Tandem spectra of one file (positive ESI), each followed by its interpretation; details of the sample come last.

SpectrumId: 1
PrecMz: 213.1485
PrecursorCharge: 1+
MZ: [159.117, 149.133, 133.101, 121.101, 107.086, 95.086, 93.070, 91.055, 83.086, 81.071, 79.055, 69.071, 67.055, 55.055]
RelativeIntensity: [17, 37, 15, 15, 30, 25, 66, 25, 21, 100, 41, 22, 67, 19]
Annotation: Ion formula C12H21O3+; adduct and structure open. Collision energy 27.5.
Chance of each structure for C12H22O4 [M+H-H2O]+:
- Dodecanedioic acid, O=C(O)CCCCCCCCCCC(=O)O: 0.13
- other: 0.87

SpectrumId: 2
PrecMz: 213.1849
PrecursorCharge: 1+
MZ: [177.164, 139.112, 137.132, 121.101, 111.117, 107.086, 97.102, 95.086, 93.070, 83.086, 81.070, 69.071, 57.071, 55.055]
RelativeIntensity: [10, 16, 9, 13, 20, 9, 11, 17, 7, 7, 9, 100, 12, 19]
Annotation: Ion formula C13H25O2+; adduct and structure open. Collision energy 27.5.
Chance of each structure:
- 13-Hydroxytridecanoic acid, O=C(O)CCCCCCCCCCCCO as [M+H-H2O]+: 0.04
- delta-Tridecalactone, CCCCCCCCC1CCCC(=O)O1 as [M+H]+: 0.04
- 8-hydroxytridecanoic acid, CCCCCC(O)CCCCCCC(=O)O as [M+H-H2O]+: 0.03
- other: 0.89

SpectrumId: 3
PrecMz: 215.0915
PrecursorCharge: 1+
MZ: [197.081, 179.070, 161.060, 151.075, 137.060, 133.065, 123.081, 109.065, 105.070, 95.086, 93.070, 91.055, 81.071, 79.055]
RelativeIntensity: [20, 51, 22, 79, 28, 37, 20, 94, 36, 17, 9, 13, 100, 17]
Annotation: Likely formula C10H14O5 ([M+H]+, ion C10H15O5+). Collision energy 27.5.

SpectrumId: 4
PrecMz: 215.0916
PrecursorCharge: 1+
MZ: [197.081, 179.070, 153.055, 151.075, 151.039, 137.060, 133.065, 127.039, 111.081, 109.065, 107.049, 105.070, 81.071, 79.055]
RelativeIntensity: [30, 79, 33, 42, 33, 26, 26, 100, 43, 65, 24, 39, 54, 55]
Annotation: Likely formula C10H14O5 ([M+H]+, ion C10H15O5+). Collision energy 27.5.

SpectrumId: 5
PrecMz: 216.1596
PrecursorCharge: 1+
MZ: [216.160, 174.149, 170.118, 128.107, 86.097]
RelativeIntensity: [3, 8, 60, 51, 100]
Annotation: [M+H]+ of C11H21NO3: Ethyl 3-(N-butylacetamido)propionate, CCCCN(CCC(=O)OCC)C(C)=O. Class: Carboxylic acids and derivatives. Collision energy 27.5.
Chance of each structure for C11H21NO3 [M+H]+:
- Ethyl 3-(N-butylacetamido)propionate, CCCCN(CCC(=O)OCC)C(C)=O: 0.96
- other: 0.04

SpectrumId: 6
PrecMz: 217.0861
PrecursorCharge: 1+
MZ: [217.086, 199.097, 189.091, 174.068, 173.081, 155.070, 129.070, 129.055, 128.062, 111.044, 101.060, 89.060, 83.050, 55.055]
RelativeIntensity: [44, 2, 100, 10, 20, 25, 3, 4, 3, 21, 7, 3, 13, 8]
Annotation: Ion formula C13H13O3+; adduct and structure open. Collision energy 27.5.

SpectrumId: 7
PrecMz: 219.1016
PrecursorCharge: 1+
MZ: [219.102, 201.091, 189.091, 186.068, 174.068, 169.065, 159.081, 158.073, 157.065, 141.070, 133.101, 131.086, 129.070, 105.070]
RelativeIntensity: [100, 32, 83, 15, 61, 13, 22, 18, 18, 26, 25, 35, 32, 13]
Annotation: Ion formula C13H15O3+; adduct and structure open. Collision energy 27.5.

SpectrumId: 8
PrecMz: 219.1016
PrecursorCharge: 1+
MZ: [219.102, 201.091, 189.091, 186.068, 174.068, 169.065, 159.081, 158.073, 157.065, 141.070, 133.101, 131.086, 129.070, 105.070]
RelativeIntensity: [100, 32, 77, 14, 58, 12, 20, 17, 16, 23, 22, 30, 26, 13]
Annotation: Ion formula C13H15O3+; adduct and structure open. Collision energy 27.5.

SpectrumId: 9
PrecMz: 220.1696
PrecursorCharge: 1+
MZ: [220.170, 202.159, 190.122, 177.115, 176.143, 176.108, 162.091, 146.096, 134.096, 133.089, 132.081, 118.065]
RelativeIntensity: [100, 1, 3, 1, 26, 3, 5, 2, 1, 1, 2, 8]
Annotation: Likely formula C14H21NO ([M+H]+, ion C14H22NO+). Collision energy 27.5.
Chance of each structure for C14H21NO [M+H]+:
- 4-(4-butylphenyl)morpholine, CCCCc1ccc(N2CCOCC2)cc1: 0.14
- 4-[4-(2-methylpropyl)phenyl]morpholine, CC(C)Cc1ccc(N2CCOCC2)cc1: 0.05
- 4-[3-(2-methylpropyl)phenyl]morpholine, CC(C)Cc1cccc(N2CCOCC2)c1: 0.04
- other: 0.77

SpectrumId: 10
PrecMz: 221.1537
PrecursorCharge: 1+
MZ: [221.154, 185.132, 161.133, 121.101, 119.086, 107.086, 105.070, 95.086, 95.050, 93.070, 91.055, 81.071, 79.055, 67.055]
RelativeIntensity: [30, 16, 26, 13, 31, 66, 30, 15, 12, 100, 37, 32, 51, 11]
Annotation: Ion formula C14H21O2+; adduct and structure open. Collision energy 27.5.

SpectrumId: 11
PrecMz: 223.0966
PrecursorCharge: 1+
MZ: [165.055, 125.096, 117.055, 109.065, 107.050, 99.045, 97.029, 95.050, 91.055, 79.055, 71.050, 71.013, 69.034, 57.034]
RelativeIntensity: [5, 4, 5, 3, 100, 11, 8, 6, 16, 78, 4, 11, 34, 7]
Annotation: Likely formula C12H14O4 ([M+H]+, ion C12H15O4+). Collision energy 27.5.
Chance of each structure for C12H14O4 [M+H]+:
- OC1COC2COC(c3ccccc3)OC12: 0.22
- OCC1COC2OC(c3ccccc3)OC12: 0.04
- OC1CC2OC(c3ccccc3)OCC2O1: 0.03
- other: 0.71

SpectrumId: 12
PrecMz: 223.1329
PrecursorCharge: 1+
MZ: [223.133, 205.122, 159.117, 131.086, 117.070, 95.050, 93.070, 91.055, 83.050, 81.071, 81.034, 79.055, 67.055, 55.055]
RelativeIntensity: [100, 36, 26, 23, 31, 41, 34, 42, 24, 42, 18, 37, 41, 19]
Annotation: Ion formula C13H19O3+; adduct and structure open. Collision energy 27.5.

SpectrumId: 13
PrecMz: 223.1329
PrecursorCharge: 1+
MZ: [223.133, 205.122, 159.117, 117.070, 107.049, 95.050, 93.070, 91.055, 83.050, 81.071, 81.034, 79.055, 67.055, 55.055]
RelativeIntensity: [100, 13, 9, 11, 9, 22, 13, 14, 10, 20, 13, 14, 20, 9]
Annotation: Ion formula C13H19O3+; adduct and structure open. Collision energy 27.5.

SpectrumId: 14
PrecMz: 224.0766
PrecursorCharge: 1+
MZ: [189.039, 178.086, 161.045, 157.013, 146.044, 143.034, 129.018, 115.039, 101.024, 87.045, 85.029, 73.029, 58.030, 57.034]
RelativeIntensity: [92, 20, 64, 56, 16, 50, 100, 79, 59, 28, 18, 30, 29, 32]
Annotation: Ion formula C7H14NO7+; adduct and structure open. Collision energy 27.5.

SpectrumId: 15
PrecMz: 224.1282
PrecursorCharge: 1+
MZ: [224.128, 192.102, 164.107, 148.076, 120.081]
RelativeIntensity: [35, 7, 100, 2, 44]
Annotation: Ion formula C12H18NO3+; adduct and structure open. Collision energy 27.5.

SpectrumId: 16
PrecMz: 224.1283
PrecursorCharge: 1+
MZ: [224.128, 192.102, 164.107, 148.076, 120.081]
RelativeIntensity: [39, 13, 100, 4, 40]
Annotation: Ion formula C12H18NO3+; adduct and structure open. Collision energy 27.5.

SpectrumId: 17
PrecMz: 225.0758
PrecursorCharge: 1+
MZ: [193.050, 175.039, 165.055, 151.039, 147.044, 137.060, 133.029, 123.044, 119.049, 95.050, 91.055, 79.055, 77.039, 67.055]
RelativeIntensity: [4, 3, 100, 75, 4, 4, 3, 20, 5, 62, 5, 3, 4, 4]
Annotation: Ion formula C11H13O5+; adduct and structure open. Collision energy 27.5.
Chance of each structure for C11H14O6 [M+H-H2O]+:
- Elenolic acid, COC(=O)C1=COC(C)C(C=O)C1CC(=O)O: 0.15
- other: 0.85

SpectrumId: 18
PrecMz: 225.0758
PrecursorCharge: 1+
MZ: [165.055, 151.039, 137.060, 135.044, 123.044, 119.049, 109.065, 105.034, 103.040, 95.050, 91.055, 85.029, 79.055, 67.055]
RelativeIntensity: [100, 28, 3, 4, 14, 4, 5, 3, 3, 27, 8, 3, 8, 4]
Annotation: Ion formula C11H13O5+; adduct and structure open. Collision energy 27.5.

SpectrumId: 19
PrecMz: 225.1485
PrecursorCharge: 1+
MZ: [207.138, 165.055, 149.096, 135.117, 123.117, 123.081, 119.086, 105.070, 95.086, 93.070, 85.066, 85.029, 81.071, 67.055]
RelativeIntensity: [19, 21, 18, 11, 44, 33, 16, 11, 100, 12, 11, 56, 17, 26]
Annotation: Ion formula C13H21O3+; adduct and structure open. Collision energy 27.5.

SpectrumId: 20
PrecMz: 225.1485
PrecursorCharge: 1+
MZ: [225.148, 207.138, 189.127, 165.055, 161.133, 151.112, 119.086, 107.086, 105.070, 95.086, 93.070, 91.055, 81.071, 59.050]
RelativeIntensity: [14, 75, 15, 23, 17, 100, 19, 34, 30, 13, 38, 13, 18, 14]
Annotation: Likely formula C13H20O3 ([M+H]+, ion C13H21O3+). Collision energy 27.5.

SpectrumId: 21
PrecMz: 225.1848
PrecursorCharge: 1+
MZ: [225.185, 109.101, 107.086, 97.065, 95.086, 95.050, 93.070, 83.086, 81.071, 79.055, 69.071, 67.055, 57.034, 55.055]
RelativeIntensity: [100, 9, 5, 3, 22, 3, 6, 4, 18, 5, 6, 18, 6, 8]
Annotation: Ion formula C14H25O2+; adduct and structure open. Collision energy 27.5.

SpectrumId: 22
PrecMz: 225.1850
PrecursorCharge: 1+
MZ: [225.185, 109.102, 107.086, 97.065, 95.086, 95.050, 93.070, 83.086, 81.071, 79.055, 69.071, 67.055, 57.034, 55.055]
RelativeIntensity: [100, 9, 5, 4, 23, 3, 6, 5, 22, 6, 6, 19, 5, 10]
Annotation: Ion formula C14H25O2+; adduct and structure open. Collision energy 27.5.

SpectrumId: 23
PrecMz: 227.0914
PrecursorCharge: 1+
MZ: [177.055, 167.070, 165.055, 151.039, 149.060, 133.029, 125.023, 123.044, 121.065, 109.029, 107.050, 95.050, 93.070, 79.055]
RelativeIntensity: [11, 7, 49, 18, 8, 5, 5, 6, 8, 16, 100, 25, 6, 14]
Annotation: Likely formula C11H14O5 ([M+H]+, ion C11H15O5+). Collision energy 27.5.
Chance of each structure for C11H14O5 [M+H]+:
- Sarracenin, COC(=O)C1=COC2OC3CC1C2C(C)O3: 0.27
- COC(=O)C1=COC(C)C(C=O)C1CC=O: 0.04
- COC(=O)C1=COC2OC3OC(C)CC2C13: 0.04
- other: 0.65

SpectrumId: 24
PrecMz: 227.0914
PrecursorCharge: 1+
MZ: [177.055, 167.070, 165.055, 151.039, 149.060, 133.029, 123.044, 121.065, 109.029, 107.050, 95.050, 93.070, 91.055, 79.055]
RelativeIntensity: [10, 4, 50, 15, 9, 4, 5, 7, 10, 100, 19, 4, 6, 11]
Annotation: Likely formula C11H14O5 ([M+H]+, ion C11H15O5+). Collision energy 27.5.
Chance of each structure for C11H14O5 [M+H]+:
- Sarracenin, COC(=O)C1=COC2OC3CC1C2C(C)O3: 0.27
- COC(=O)C1=COC(C)C(C=O)C1CC=O: 0.04
- COC(=O)C1=COC2OC3OC(C)CC2C13: 0.04
- other: 0.65

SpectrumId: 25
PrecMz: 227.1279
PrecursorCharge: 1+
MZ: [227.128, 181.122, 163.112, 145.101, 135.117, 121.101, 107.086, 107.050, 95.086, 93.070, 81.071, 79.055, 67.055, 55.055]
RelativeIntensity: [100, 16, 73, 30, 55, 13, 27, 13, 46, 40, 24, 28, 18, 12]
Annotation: Likely formula C12H18O4 ([M+H]+, ion C12H19O4+). Collision energy 27.5.

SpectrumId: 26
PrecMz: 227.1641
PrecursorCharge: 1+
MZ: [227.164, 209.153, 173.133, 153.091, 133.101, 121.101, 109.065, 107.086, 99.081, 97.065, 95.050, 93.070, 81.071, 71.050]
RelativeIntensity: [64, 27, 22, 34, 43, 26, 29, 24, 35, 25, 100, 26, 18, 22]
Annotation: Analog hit: Walleminone | C=C1CC(O)C(O)C(C)C(=O)CC2C1CC2(C)C | [M+H]+ | delta -26.0157 | -C2H2. That gives C13H22O3 ([M+H]+). The scaffold is a hypothesis. Collision energy 27.5.

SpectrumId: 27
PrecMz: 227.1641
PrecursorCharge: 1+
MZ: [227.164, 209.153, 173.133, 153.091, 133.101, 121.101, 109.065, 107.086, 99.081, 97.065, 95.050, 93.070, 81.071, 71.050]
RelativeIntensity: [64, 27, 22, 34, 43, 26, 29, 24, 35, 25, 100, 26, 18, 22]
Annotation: Level 3: related to the [M+H]+ ion of Walleminone, C=C1CC(O)C(O)C(C)C(=O)CC2C1CC2(C)C, with -C2H2 (-26.0157 Da). So [M+H]+ of C13H22O3. Treat the relationship as a lead only. Collision energy 27.5.

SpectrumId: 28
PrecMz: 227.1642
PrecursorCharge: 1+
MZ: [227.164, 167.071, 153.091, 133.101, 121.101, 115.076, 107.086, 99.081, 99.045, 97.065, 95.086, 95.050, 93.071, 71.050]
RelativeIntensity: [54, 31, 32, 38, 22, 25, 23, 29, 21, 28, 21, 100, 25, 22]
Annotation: Likely formula C13H22O3 ([M+H]+, ion C13H23O3+). Collision energy 27.5.

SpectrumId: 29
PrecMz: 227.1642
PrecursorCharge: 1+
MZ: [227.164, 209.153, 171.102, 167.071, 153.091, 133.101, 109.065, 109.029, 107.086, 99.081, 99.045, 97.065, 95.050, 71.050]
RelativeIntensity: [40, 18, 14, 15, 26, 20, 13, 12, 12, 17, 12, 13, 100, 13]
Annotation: Ion formula C13H23O3+; adduct and structure open. Collision energy 27.5.

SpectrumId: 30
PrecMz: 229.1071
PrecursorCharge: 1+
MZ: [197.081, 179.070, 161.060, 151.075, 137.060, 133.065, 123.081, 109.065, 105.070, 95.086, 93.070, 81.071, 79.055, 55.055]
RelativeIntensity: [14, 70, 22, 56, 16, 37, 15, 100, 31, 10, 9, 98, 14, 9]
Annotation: Likely formula C11H16O5 ([M+H]+, ion C11H17O5+). Collision energy 27.5.
Chance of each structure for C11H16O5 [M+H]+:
- COC(=O)C1C(O)OC2OCC3CCC1C32: 0.19
- loganetin, COC(=O)C1=COC(O)C2C1CC(O)C2C: 0.13
- 7-Deoxy-10-hydroxyloganetin, COC(=O)C1=COC(O)C2C(CO)CCC12: 0.04
- other: 0.64

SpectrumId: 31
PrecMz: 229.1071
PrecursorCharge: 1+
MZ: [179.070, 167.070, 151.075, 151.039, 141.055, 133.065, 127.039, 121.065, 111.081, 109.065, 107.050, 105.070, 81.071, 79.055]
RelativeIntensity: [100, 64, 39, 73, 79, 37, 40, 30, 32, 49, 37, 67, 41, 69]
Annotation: Likely formula C11H16O5 ([M+H]+, ion C11H17O5+). Collision energy 27.5.
Chance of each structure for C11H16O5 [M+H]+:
- C=CC1C(O)OC=C(C(=O)OC)C1CCO (in silico): 0.07
- loganetin, COC(=O)C1=COC(O)C2C1CC(O)C2C: 0.04
- COC(=O)C1=COCC2C(C)OC(O)CC12 (in silico): 0.03
- other: 0.86

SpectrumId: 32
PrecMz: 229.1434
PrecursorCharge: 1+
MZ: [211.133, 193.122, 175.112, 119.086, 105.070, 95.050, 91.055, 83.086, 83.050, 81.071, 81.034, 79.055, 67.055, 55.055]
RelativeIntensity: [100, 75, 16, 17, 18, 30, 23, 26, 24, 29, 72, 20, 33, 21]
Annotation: Likely formula C12H20O4 ([M+H]+, ion C12H21O4+). Collision energy 27.5.
Chance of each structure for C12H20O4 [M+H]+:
- 9,12-Dioxo-dodecanoic acid, O=CCCC(=O)CCCCCCCC(=O)O: 0.18
- 7-(3-hydroxy-6-oxabicyclo[3.1.0]hexan-2-yl)heptanoic acid, O=C(O)CCCCCCC1C(O)CC2OC21: 0.04
- other: 0.78

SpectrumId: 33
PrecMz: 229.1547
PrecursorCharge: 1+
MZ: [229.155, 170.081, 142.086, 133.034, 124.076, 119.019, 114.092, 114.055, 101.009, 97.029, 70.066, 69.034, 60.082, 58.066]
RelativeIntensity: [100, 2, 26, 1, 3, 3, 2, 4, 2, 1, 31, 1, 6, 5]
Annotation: Ion formula C11H21N2O3+; adduct and structure open. Class: Carboxylic acids and derivatives. Collision energy 27.5.
Chance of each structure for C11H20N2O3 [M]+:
- Tmap, CC(C(=O)N1CCCC1C(=O)[O-])[N+](C)(C)C: 0.30
- other: 0.70
